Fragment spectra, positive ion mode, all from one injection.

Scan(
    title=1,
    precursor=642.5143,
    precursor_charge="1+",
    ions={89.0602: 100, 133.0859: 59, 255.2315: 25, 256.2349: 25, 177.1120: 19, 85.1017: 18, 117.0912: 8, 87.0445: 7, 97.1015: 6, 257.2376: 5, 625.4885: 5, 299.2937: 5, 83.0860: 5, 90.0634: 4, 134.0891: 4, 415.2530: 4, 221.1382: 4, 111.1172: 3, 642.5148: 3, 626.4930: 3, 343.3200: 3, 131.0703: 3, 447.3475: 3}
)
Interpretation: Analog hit: Polidocanol | CCCCCCCCCCCCOCCOCCOCCOCCOCCOCCOCCOCCOCCO | [M+NH4]+ | delta +42.0470 | +C3H6. That gives C33H68O10 ([M+NH4]+). The scaffold is a hypothesis. tR 5.9 min.
Peak formulas, by exact mass: 642.5148 C33H72NO10+ (precursor) | 625.4885 C33H69O10+ (loss of NH3) | 415.2530 C18H39O10+ | 343.3200 C21H43O3+ | 299.2937 C19H39O2+ | 221.1382 C10H21O5+ | 177.1120 C8H17O4+ | 133.0859 C6H13O3+ | 131.0703 C6H11O3+ | 117.0912 C6H13O2+ | 111.1172 C8H15+ | 97.1015 C7H13+ | 89.0602 C4H9O2+ | 87.0445 C4H7O2+ | 85.1017 C6H13+ | 83.0860 C6H11+

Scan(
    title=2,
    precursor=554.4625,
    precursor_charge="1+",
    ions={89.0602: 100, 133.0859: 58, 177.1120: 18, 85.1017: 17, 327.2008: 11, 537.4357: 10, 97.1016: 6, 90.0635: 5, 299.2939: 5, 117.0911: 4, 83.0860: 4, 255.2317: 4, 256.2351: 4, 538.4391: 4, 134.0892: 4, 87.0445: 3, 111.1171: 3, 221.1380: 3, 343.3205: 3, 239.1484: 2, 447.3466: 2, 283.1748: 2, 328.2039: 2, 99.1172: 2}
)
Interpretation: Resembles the [M+NH4]+ spectrum of Polidocanol (CCCCCCCCCCCCOCCOCCOCCOCCOCCOCCOCCOCCOCCO, m/z 600.4681); the precursor differs by -CH2O2. That gives C29H60O8 ([M+NH4]+). The link is tentative. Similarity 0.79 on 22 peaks. tR 5.9 min.
Peak formulas, by exact mass: 537.4357 C29H61O8+ (loss of NH3) | 327.2008 C14H31O8+ | 283.1748 C12H27O7+ | 239.1484 C10H23O6+ | 117.0911 C6H13O2+ | 111.1171 C8H15+ | 99.1172 C7H15+ | 97.1016 C7H13+ | 87.0445 C4H7O2+ | 85.1017 C6H13+ | 83.0860 C6H11+

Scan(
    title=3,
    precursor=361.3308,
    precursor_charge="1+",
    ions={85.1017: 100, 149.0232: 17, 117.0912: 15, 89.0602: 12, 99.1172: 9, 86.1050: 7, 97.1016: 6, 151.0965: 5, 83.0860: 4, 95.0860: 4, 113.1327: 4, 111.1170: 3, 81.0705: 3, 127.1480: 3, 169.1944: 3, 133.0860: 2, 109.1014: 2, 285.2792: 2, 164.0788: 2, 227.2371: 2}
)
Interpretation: Ion C21H45O4+, likely [M+H]+ of C21H44O4; structure open. tR 5.9 min.
Ranked candidates for C21H44O4 [M+H]+: 2-[2-(2-pentadecoxyethoxy)ethoxy]ethanol, CCCCCCCCCCCCCCCOCCOCCOCCO 0.16 | 1-[1-(1-dodecoxypropan-2-yloxy)propan-2-yloxy]propan-2-ol, CCCCCCCCCCCCOCC(C)OCC(C)OCC(C)O 0.03 | not listed 0.81
Peak formulas, by exact mass: 151.0965 C6H15O4+ | 117.0912 C6H13O2+ | 99.1172 C7H15+ | 97.1016 C7H13+ | 95.0860 C7H11+ | 85.1017 C6H13+ | 83.0860 C6H11+

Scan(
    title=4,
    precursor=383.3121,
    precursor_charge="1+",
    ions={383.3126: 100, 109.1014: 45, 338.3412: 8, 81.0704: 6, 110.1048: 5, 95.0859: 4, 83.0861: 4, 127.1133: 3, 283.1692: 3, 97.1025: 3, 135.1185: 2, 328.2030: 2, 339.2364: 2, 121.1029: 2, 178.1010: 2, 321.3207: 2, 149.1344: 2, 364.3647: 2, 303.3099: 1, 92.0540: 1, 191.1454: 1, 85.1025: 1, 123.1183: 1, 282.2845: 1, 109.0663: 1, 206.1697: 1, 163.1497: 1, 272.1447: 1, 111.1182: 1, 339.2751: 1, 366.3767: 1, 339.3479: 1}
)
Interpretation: Ion C21H44NaO4+, likely [M+Na]+ of C21H44O4; structure open. Another ion of the same compound would help confirm this. tR 5.9 min.
Peak formulas, by exact mass: 383.3126 C21H44NaO4+ (precursor) | 109.1014 C8H13+ | 95.0859 C7H11+ | 83.0861 C6H11+ | 81.0704 C6H9+

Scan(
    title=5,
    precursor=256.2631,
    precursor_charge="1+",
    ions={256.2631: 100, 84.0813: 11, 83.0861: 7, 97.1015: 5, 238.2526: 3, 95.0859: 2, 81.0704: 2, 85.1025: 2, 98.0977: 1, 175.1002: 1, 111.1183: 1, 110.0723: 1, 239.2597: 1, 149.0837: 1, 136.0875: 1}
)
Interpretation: Ion C16H34NO+, likely [M+H]+ of C16H33NO; structure open. tR 5.9 min.
Peak formulas, by exact mass: 256.2631 C16H34NO+ (precursor) | 238.2526 C16H32N+ (loss of H2O) | 97.1015 C7H13+ (loss of C9H21NO) | 95.0859 C7H11+ (loss of C9H23NO) | 84.0813 C5H10N+ (loss of C11H24O) | 83.0861 C6H11+ (loss of C10H23NO) | 81.0704 C6H9+ (loss of C10H25NO)

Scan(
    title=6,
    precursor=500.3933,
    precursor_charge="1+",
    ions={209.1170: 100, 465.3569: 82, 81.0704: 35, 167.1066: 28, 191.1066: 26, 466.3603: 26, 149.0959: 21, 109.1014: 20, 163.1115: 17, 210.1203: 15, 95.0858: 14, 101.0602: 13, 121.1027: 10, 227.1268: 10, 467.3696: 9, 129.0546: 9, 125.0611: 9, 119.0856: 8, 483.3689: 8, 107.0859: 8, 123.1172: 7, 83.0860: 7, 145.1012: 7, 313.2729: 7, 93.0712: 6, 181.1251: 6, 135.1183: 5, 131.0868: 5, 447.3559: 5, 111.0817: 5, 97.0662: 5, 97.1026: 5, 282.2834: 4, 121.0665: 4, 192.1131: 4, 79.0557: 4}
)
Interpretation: Ion C28H54NO6+, likely [M+NH4]+ of C28H50O6; structure open. tR 6.0 min.
Peak formulas, by exact mass: 483.3689 C28H51O6+ (loss of NH3) | 465.3569 C28H49O5+ (loss of H2O + NH3) | 313.2729 C19H37O3+ (loss of C9H17NO3) | 209.1170 C12H17O3+ | 191.1066 C12H15O2+ | 167.1066 C10H15O2+ | 163.1115 C11H15O+ | 149.0959 C10H13O+ | 145.1012 C11H13+ | 129.0546 C6H9O3+ | 123.1172 C9H15+ | 119.0856 C9H11+ | 109.1014 C8H13+ | 107.0859 C8H11+ | 101.0602 C5H9O2+ | 95.0858 C7H11+ | 83.0860 C6H11+ | 81.0704 C6H9+

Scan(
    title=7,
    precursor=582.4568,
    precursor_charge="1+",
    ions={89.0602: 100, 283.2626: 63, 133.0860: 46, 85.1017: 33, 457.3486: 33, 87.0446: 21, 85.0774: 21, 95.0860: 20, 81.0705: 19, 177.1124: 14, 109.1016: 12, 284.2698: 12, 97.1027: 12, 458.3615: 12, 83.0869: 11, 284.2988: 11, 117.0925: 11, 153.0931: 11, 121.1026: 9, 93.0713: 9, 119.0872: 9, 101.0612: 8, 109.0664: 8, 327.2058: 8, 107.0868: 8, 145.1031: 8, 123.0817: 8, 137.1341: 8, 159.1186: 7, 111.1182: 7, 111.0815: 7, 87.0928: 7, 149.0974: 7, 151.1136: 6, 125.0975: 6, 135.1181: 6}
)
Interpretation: The ion is C30H64NO9+. tR 6.0 min.
Ranked candidates for C30H60O9 [M+NH4]+: CCCCCCCCCCCCCCCC(=O)OCCOCCOCCOCCOCCOCCOCCO 0.14 | not listed 0.86
Peak formulas, by exact mass: 283.2626 C18H35O2+ | 177.1124 C8H17O4+ | 133.0860 C6H13O3+ | 111.0815 C7H11O+ | 109.1016 C8H13+ | 95.0860 C7H11+ | 89.0602 C4H9O2+ | 87.0446 C4H7O2+ | 85.1017 C6H13+ | 81.0705 C6H9+

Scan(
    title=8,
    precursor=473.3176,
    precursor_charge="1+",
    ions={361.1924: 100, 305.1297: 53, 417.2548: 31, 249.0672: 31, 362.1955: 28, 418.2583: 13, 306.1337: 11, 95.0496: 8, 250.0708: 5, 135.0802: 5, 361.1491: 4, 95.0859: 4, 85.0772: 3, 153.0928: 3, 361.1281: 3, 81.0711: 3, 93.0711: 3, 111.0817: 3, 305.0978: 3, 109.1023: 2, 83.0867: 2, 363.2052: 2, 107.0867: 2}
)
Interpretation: Ion C29H46O3P+, likely [M+H]+ of C29H45O3P; structure open. Likely class: Benzene and substituted derivatives. tR 6.1 min.
Ranked candidates for C29H45O3P [M+H]+: CC(C)(C)c1ccc(OP(C)(=O)Oc2ccc(C(C)(C)C)cc2C(C)(C)C)c(C(C)(C)C)c1 0.25 | bis(2,4-ditert-butylphenyl) methyl phosphite, COP(Oc1ccc(C(C)(C)C)cc1C(C)(C)C)Oc1ccc(C(C)(C)C)cc1C(C)(C)C 0.14 | Cc1cc(C(C)(C)C)c(OP(O)Oc2ccc(C(C)(C)C)cc2C(C)(C)C)c(C(C)(C)C)c1 0.11 | not listed 0.50
Peak formulas, by exact mass: 417.2548 C25H38O3P+ (loss of C4H8) | 361.1924 C21H30O3P+ (loss of C8H16) | 305.1297 C17H22O3P+ (loss of C12H24) | 249.0672 C13H14O3P+

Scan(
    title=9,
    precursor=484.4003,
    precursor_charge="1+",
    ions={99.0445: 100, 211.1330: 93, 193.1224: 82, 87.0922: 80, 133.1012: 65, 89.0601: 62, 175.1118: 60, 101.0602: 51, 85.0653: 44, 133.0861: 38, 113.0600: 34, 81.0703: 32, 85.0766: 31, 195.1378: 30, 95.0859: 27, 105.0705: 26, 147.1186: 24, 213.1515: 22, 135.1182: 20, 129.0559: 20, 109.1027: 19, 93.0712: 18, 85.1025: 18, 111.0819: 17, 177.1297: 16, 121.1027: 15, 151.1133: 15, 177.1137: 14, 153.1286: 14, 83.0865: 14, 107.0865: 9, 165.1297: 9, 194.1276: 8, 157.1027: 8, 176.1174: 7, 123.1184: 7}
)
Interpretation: The ion is C28H54NO5+. tR 6.1 min.
Peak formulas, by exact mass: 213.1515 C15H19N+• | 211.1330 C12H19O3+ | 195.1378 C12H19O2+ | 193.1224 C12H17O2+ | 175.1118 C12H15O+ | 133.1012 C10H13+ | 113.0600 C6H9O2+ | 107.0865 C8H11+ | 105.0705 C8H9+ | 101.0602 C5H9O2+ | 99.0445 C5H7O2+ | 95.0859 C7H11+ | 85.0653 C5H9O+ | 83.0865 C6H11+ | 81.0703 C6H9+

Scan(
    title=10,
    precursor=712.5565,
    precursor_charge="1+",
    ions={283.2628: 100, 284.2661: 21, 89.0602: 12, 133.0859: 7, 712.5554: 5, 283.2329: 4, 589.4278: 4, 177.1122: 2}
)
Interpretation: Ion C37H78NO11+, likely [M+NH4]+ of C37H74O11; structure open. tR 6.1 min.
Ranked candidates for C37H74O11 [M+NH4]+: CCCCCCCCCCCCCCCC(=O)OCCOCCOCCOCCOCCOCCOCCOCCOCCOC(C)C 0.49 | not listed 0.51
Peak formulas, by exact mass: 712.5554 C37H78NO11+ (precursor) | 283.2628 C18H35O2+

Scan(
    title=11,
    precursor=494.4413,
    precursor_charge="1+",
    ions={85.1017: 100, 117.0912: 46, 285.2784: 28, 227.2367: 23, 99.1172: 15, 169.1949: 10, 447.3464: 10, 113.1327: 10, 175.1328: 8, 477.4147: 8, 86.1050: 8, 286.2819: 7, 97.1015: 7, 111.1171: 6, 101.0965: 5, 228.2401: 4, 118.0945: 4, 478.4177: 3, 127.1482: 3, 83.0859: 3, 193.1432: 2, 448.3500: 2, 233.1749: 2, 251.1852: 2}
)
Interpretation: Ion C27H60NO6+, likely [M+NH4]+ of C27H56O6; structure open. Likely class: Organooxygen compounds. tR 6.1 min.
Ranked candidates for C27H56O6 [M+NH4]+: CCCCCCCCCCCCOCC(C)OCC(C)OCC(C)OCC(C)OCC(C)O (in silico) 0.20 | CCCCCCCCCCCCOC(C)COC(C)COC(C)COC(C)COC(C)CO 0.07 | not listed 0.73
Peak formulas, by exact mass: 477.4147 C27H57O6+ (loss of NH3) | 227.2367 C15H31O+ | 175.1328 C9H19O3+ | 169.1949 C12H25+ | 117.0912 C6H13O2+ | 113.1327 C8H17+ | 111.1171 C8H15+ | 101.0965 C6H13O+ | 99.1172 C7H15+ | 97.1015 C7H13+ | 85.1017 C6H13+

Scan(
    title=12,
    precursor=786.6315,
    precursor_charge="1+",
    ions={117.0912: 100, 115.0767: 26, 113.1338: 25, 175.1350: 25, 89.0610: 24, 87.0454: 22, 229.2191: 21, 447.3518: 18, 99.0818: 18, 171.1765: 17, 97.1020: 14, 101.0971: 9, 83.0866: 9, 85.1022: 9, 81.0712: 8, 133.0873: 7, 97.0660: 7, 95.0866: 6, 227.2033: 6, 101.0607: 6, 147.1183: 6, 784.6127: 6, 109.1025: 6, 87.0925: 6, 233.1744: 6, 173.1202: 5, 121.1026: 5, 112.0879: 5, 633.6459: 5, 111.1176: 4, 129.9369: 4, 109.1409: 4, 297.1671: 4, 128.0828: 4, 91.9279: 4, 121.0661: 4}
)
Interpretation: No confident match or formula. tR 6.2 min.

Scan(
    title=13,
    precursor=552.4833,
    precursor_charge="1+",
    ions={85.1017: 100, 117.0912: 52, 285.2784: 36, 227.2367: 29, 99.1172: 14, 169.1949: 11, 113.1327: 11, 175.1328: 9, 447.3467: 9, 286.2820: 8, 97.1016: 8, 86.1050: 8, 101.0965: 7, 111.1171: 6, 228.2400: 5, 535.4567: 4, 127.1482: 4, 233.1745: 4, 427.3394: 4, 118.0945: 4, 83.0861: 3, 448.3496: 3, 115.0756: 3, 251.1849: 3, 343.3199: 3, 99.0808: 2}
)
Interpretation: Ion C30H66NO7+, likely [M+NH4]+ of C30H62O7; structure open. tR 6.2 min.
Ranked candidates for C30H62O7 [M+NH4]+: CCCCCCCCCCCCOCC(C)OCC(C)OCC(C)OCC(C)OCC(C)OCC(C)O 0.43 | not listed 0.57
Peak formulas, by exact mass: 535.4567 C30H63O7+ (loss of NH3) | 285.2784 C18H37O2+ | 233.1745 C12H25O4+ | 227.2367 C15H31O+ | 175.1328 C9H19O3+ | 169.1949 C12H25+ | 127.1482 C9H19+ | 117.0912 C6H13O2+ | 113.1327 C8H17+ | 111.1171 C8H15+ | 101.0965 C6H13O+ | 99.1172 C7H15+ | 97.1016 C7H13+ | 85.1017 C6H13+

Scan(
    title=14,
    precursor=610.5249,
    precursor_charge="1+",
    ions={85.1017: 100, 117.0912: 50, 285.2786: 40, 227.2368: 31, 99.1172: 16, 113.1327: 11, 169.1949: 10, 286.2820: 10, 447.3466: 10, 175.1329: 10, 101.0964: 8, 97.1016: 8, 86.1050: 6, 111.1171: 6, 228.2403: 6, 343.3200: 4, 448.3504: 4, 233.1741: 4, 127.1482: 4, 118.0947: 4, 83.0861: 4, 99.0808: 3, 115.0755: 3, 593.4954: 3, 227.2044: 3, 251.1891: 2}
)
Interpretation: Ion C33H72NO8+, likely [M+NH4]+ of C33H68O8; structure open. tR 6.4 min.
Ranked candidates for C33H68O8 [M+NH4]+: CCCCCCCCCCCCOCC(C)OCC(C)OCC(C)OCC(C)OCC(C)OCC(C)OCC(C)O (in silico) 0.20 | not listed 0.80
Peak formulas, by exact mass: 285.2786 C18H37O2+ | 227.2368 C15H31O+ | 175.1329 C9H19O3+ | 169.1949 C12H25+ | 117.0912 C6H13O2+ | 113.1327 C8H17+ | 111.1171 C8H15+ | 101.0964 C6H13O+ | 99.1172 C7H15+ | 97.1016 C7H13+ | 85.1017 C6H13+

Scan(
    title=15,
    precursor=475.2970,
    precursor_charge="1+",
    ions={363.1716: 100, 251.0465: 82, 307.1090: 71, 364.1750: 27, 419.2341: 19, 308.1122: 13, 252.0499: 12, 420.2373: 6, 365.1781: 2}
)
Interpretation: Ion C28H44O4P+, likely [M+H]+ of C28H43O4P; structure open. tR 6.4 min.
Ranked candidates for C28H43O4P [M+H]+: bis(2,4-ditert-butylphenyl) hydrogen phosphate, CC(C)(C)c1ccc(OP(=O)(O)Oc2ccc(C(C)(C)C)cc2C(C)(C)C)c(C(C)(C)C)c1 0.30 | bis(2,6-ditert-butylphenyl) hydrogen phosphate, CC(C)(C)c1cccc(C(C)(C)C)c1OP(=O)(O)Oc1c(C(C)(C)C)cccc1C(C)(C)C 0.07 | CC(C)(C)CC(C)(C)c1ccc(OP(=O)(O)Oc2ccc(C(C)(C)CC(C)(C)C)cc2)cc1 0.04 | bis(3,5-ditert-butylphenyl) hydrogen phosphate, CC(C)(C)c1cc(OP(=O)(O)Oc2cc(C(C)(C)C)cc(C(C)(C)C)c2)cc(C(C)(C)C)c1 0.03 | not listed 0.56
Peak formulas, by exact mass: 419.2341 C24H36O4P+ (loss of C4H8) | 363.1716 C20H28O4P+ (loss of C8H16) | 307.1090 C16H20O4P+ (loss of C12H24) | 251.0465 C12H12O4P+

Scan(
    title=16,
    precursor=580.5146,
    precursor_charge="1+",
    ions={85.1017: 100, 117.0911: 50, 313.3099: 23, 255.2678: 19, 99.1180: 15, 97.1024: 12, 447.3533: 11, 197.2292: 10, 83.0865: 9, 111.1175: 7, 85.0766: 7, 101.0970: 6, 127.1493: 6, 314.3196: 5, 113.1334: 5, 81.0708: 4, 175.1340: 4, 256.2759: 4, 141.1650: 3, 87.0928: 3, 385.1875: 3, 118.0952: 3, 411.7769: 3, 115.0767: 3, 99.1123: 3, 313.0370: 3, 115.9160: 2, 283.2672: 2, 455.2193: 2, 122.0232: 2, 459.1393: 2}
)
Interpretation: Ion C32H70NO7+, likely [M+NH4]+ of C32H66O7; structure open. tR 6.6 min.
Ranked candidates for C32H66O7 [M+NH4]+: CCCCCCCCCCCCCCOCC(C)OCC(C)OCC(C)OCC(C)OCC(C)OCC(C)O (in silico) 0.19 | not listed 0.81
Peak formulas, by exact mass: 313.3099 C20H41O2+ | 255.2678 C17H35O+ | 175.1340 C9H19O3+ | 117.0911 C6H13O2+ | 113.1334 C8H17+ | 111.1175 C8H15+ | 101.0970 C6H13O+ | 85.1017 C6H13+ | 83.0865 C6H11+ | 81.0708 C6H9+

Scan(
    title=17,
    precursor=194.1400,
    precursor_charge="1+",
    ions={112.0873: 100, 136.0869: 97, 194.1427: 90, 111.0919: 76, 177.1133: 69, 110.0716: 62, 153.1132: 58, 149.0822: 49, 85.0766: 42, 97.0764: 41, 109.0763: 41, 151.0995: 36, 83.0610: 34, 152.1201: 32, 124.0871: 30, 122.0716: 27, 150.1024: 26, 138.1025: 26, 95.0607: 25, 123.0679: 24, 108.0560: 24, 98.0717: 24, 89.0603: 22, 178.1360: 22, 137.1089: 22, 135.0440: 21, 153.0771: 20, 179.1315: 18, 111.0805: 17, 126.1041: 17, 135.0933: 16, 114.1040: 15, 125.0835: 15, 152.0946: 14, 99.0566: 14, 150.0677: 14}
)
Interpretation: Not annotated. tR 6.7 min.

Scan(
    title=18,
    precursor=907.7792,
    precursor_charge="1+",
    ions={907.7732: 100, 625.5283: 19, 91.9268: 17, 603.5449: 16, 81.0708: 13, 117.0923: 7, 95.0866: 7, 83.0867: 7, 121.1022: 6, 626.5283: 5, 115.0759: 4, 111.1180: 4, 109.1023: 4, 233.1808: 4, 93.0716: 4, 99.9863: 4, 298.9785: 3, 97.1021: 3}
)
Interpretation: No confident match or formula. tR 6.7 min.

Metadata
Source given for the study: Bike
Instrument: Q Exactive
Study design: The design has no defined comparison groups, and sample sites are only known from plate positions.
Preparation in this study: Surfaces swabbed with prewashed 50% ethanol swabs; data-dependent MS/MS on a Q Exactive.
Extract: 50% ethanol swab
Material: swab of bike, helmet or lock surface
Setting: bike and helmet surfaces
Project: Wide MS Course Human Habitat Group 1
